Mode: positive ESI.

{"id": "S1", "precursorMz": 209.1283, "precursorCharge": "1+", "mzs": [55.0550,85.0653,137.0710,177.1021,209.1288], "intensities": [9.3,100.0,4.1,19.8,46.7], "label": ["C4H7+","C5H9O+","C7H9N2O+ (C4H8O lost)","C10H13N2O+ (CH4O lost)","C11H17N2O2+ (precursor)"]}
Annotation: Ion formula C11H17N2O2+; adduct and structure open. Elutes at 8.7 min.

{"id": "S2", "precursorMz": 105.0702, "precursorCharge": "1+", "mzs": [53.0394,59.0696,79.0548,83.9717,92.0365,95.0494,103.0544,105.0702], "intensities": [11.6,1.9,21.1,2.2,4.9,10.4,14.7,100.0], "label": ["C4H5+ (C4H4 lost)","","C6H7+ (C2H2 lost)","","","","","C8H9+ (precursor)"]}
Annotation: Ion formula C8H9+; adduct and structure open. Elutes at 8.5 min.

{"id": "S3", "precursorMz": 109.1014, "precursorCharge": "1+", "mzs": [53.0394,55.0550,67.0549,67.9354,79.0548,81.0704,109.1015], "intensities": [11.3,7.2,68.8,5.0,62.3,100.0,71.6], "label": ["C4H5+ (C4H8 lost)","C4H7+ (C4H6 lost)","C5H7+ (C3H6 lost)","","C6H7+ (C2H6 lost)","C6H9+ (C2H4 lost)","C8H13+ (precursor)"]}
Annotation: Ion formula C8H13+; adduct and structure open. Elutes at 8.3 min.

{"id": "S4", "precursorMz": 120.0445, "precursorCharge": "1+", "mzs": [65.0393,78.9311,78.9975,92.0578,97.0082,102.0133,103.0548,110.0600,120.0446], "intensities": [13.7,1.2,1.2,4.0,2.9,0.8,2.2,1.4,100.0], "label": ["C5H5+ (C2HNO lost)","","","","","","","","C7H6NO+ (precursor)"]}
Annotation: Ion formula C7H6NO+; adduct and structure open. Elutes at 8.7 min.

{"id": "S5", "precursorMz": 190.0862, "precursorCharge": "1+", "mzs": [73.0290,118.0653,130.0652,144.0808,160.0757,172.0756,190.0862], "intensities": [8.5,46.0,100.0,83.4,7.4,41.5,33.8], "label": ["","C8H8N+ (C3H4O2 lost)","C9H8N+ (C2H4O2 lost)","C10H10N+ (CH2O2 lost)","C10H10NO+ (CH2O lost)","C11H10NO+ (H2O lost)","C11H12NO2+ (precursor)"]}
Annotation: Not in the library, but it fragments like Indolelactic acid (O=C(O)C(O)Cc1c[nH]c2ccccc12) offset by -15.9949 = -O. Likely C11H11NO2, observed as [M+H]+. Treat the relationship as a lead only. Elutes at 8.5 min.

{"id": "S6", "precursorMz": 95.0858, "precursorCharge": "1+", "mzs": [55.0550,65.0393,67.0549,93.0703,95.0859], "intensities": [22.6,4.0,75.5,12.6,100.0], "label": ["C4H7+ (C3H4 lost)","C5H5+ (C2H6 lost)","C5H7+ (C2H4 lost)","","C7H11+ (precursor)"]}
Annotation: Ion formula C7H11+; adduct and structure open. Elutes at 8.4 min.

{"id": "S7", "precursorMz": 105.0702, "precursorCharge": "1+", "mzs": [53.0394,79.0548,95.0495,103.0545,105.0702], "intensities": [18.4,20.6,14.0,14.5,100.0], "label": ["C4H5+ (C4H4 lost)","C6H7+ (C2H2 lost)","","","C8H9+ (precursor)"]}
Annotation: Ion formula C8H9+; adduct and structure open. Elutes at 8.7 min.

{"id": "S8", "precursorMz": 111.0807, "precursorCharge": "1+", "mzs": [53.0393,55.0186,55.0550,67.0549,69.0341,69.0705,83.0861,91.0547,93.0703,111.0808], "intensities": [2.1,10.2,46.2,2.2,2.9,11.4,8.9,5.5,15.3,100.0], "label": ["C4H5+ (C3H6O lost)","C3H3O+ (C4H8 lost)","C4H7+ (C3H4O lost)","C5H7+ (C2H4O lost)","C4H5O+ (C3H6 lost)","C5H9+ (C2H2O lost)","C6H11+ (CO lost)","","C7H9+ (H2O lost)","C7H11O+ (precursor)"]}
Annotation: Ion formula C7H11O+; adduct and structure open. Elutes at 8.5 min.
Candidates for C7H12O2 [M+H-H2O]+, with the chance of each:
  2-heptenoic acid, CCCCC=CC(=O)O, p=0.13
  5-propyloxolan-2-one, CCCC1CCC(=O)O1, p=0.06
  other, p=0.81

{"id": "S9", "precursorMz": 141.0909, "precursorCharge": "1+", "mzs": [67.9355,73.0655,79.0548,81.0704,85.0654,95.0860,109.0651,141.0911], "intensities": [6.7,9.2,10.1,100.0,5.7,4.1,56.2,16.4], "label": ["","C4H9O+ (C4H4O lost)","C6H7+ (C2H6O2 lost)","C6H9+ (C2H4O2 lost)","C5H9O+ (C3H4O lost)","C7H11+ (CH2O2 lost)","C7H9O+ (CH4O lost)","C8H13O2+ (precursor)"]}
Annotation: Ion formula C8H13O2+; adduct and structure open. Elutes at 8.3 min.

{"id": "S10", "precursorMz": 109.0650, "precursorCharge": "1+", "mzs": [53.0393,55.0550,67.0549,67.9356,79.0548,81.0704,109.0652], "intensities": [9.5,8.1,78.5,4.9,55.5,100.0,19.3], "label": ["C4H5+ (C3H4O lost)","C4H7+ (C3H2O lost)","C5H7+ (C2H2O lost)","","C6H7+ (CH2O lost)","C6H9+ (CO lost)","C7H9O+ (precursor)"]}
Annotation: Ion formula C7H9O+; adduct and structure open. May be an in-source fragment of S9. Elutes at 8.3 min.

{"id": "S11", "precursorMz": 453.3065, "precursorCharge": "1+", "mzs": [70.0657,86.0971,98.0971,154.1590,155.1178,160.0751,169.1337,195.1492,211.1805,215.1390,223.1435,239.1752,241.1548,340.2228], "intensities": [59.2,9.1,8.9,44.5,5.6,4.2,7.1,45.2,80.3,100.0,25.1,58.2,6.4,59.8], "label": ["C4H8N+","C5H12N+","C6H12N+","C10H20N+","C8H15N2O+","","C9H17N2O+","C11H19N2O+","C12H23N2O+","C10H19N2O3+","","C13H23N2O2+","C12H21N2O3+",""]}
Annotation: Likely formula C23H40N4O5 ([M+H]+, ion C23H41N4O5+). Elutes at 8.3 min.

{"id": "S12", "precursorMz": 172.0966, "precursorCharge": "1+", "mzs": [55.0549,57.0342,60.0451,69.0341,85.0653,95.0496,96.0448,98.0604,110.0604,112.0759,113.0600,130.9665,131.0703,144.0809,154.0862,172.0967], "intensities": [2.5,2.7,2.6,6.9,9.8,3.7,57.4,4.8,7.0,3.4,49.2,2.6,3.1,2.5,25.9,100.0], "label": ["C4H7+","C3H5O+","C2H6NO+","C4H5O+","C5H9O+ (C3H5NO2 lost)","C6H7O+ (C2H7NO2 lost)","C5H6NO+ (C3H8O2 lost)","C5H8NO+ (C3H6O2 lost)","C6H8NO+ (C2H6O2 lost)","C6H10NO+ (C2H4O2 lost)","C6H9O2+ (C2H5NO lost)","","C6H11O3+ (C2H3N lost)","","C8H12NO2+ (H2O lost)","C8H14NO3+ (precursor)"]}
Annotation: Ion formula C8H14NO3+; adduct and structure open. Possibly formed in the source. Elutes at 8.4 min.

{"id": "S13", "precursorMz": 195.1378, "precursorCharge": "1+", "mzs": [67.0549,69.0705,79.0548,81.0704,93.0703,95.0860,107.0859,109.1010,121.1014,133.1015,135.1169,139.1117,149.1326,153.1275,159.1167,177.1273,195.1376], "intensities": [6.9,6.4,10.7,31.0,35.6,28.6,16.4,4.7,16.7,8.4,100.0,6.6,24.1,12.8,15.9,28.3,48.3], "label": ["C5H7+","C5H9+","C6H7+","C6H9+","C7H9+","C7H11+","C8H11+ (C4H8O2 lost)","C8H13+ (C4H6O2 lost)","C9H13+ (C3H6O2 lost)","C10H13+ (C2H6O2 lost)","C10H15+ (C2H4O2 lost)","C9H15O+ (C3H4O lost)","C11H17+ (CH2O2 lost)","C10H17O+ (C2H2O lost)","C12H15+ (2 H2O lost)","C12H17O+ (H2O lost)","C12H19O2+ (precursor)"]}
Annotation: Ion formula C12H19O2+; adduct and structure open. Elutes at 8.4 min.

{"id": "S14", "precursorMz": 254.2112, "precursorCharge": "1+", "mzs": [62.0608,67.0549,69.0706,81.0705,95.0859,109.1015,119.0859,133.1016,137.1074,175.1481,236.2010,254.2113], "intensities": [100.0,4.2,11.5,6.1,13.0,16.7,4.9,6.0,60.0,7.4,6.1,20.3], "label": ["C2H8NO+","C5H7+","C5H9+","C6H9+","C7H11+","C8H13+","C9H11+","C10H13+","","C13H19+ (C2H9NO2 lost)","C15H26NO+ (H2O lost)","C15H28NO2+ (precursor)"]}
Annotation: Lipid: NAE 13:2 (C15H27NO2, [M+H]+). The chain is known only by its carbons and double bonds. Elutes at 8.5 min.

{"id": "S15", "precursorMz": 188.1755, "precursorCharge": "1+", "mzs": [58.0658,72.0814,84.0812,100.0761,112.1121,114.0915,118.0653,131.1179,132.0804,146.0609,160.0756,170.0597,171.1491,188.1756], "intensities": [10.9,16.0,2.7,15.1,6.6,25.3,3.2,6.8,2.7,2.8,18.9,9.5,64.8,100.0], "label": ["C3H8N+","C4H10N+","C5H10N+","C5H10NO+ (piece *CCCNC(C)=O)","C7H14N+ (C2H8N2O lost)","C6H12NO+ (piece *CCCCNC(C)=O)","","C6H15N2O+ (piece *NCCCCNC(C)=O)","","","","","C9H19N2O+ (NH3 lost)","C9H22N3O+ (precursor)"]}
Annotation: Best structure, with high confidence: N8-Acetylspermidine, CC(=O)NCCCCNCCCN (C9H21N3O, [M+H]+). Class: Carboximidic acids and derivatives. Elutes at 8.7 min.
Candidates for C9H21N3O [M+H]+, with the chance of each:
  N8-Acetylspermidine, CC(=O)NCCCCNCCCN, p=0.93
  other, p=0.07

{"id": "S16", "precursorMz": 136.0756, "precursorCharge": "1+", "mzs": [91.0546,94.0655,118.0653,136.0757], "intensities": [10.9,12.4,100.0,70.4], "label": ["C7H7+ (CH3NO lost)","C6H8N+ (C2H2O lost)","C8H8N+ (H2O lost)","C8H10NO+ (precursor)"]}
Annotation: Ion formula C8H10NO+; adduct and structure open. Elutes at 8.3 min.

{"id": "S17", "precursorMz": 272.2216, "precursorCharge": "1+", "mzs": [69.0705,74.0607,81.0705,83.0860,86.0970,92.0710,254.2112], "intensities": [4.6,77.4,8.6,4.1,4.7,100.0,54.6], "label": ["C5H9+","C3H8NO+","C6H9+","C6H11+","","C3H10NO2+","C15H28NO2+ (H2O lost)"]}
Annotation: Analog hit: 3-hydroxylauroyl homoserine | CCCCCCCCCC(O)CC(=O)NC(CCO)C(=O)O | [M+H-H2O]+ | delta -27.9949 | -CO. That gives C15H30NO3+. The link is tentative. Elutes at 8.7 min.

{"id": "S18", "precursorMz": 123.1169, "precursorCharge": "1+", "mzs": [57.0705,67.0549,72.9377,79.0549,81.0704,90.9480,95.0495,95.0859,100.0247,123.1169], "intensities": [4.8,16.5,10.4,9.0,100.0,4.3,11.3,20.2,4.7,68.0], "label": ["C4H9+ (C5H6 lost)","C5H7+ (C4H8 lost)","","C6H7+ (C3H8 lost)","C6H9+ (C3H6 lost)","","","C7H11+ (C2H4 lost)","","C9H15+ (precursor)"]}
Annotation: Ion formula C9H15+; adduct and structure open. Elutes at 8.7 min.

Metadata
Source: Caenorhabditis elegans
MS platform: Q Exactive HF
Sample metadata: method: MS2 acquisition: top5; material: spent medium (exo-metabolome); genotype: wild type (N2)
Data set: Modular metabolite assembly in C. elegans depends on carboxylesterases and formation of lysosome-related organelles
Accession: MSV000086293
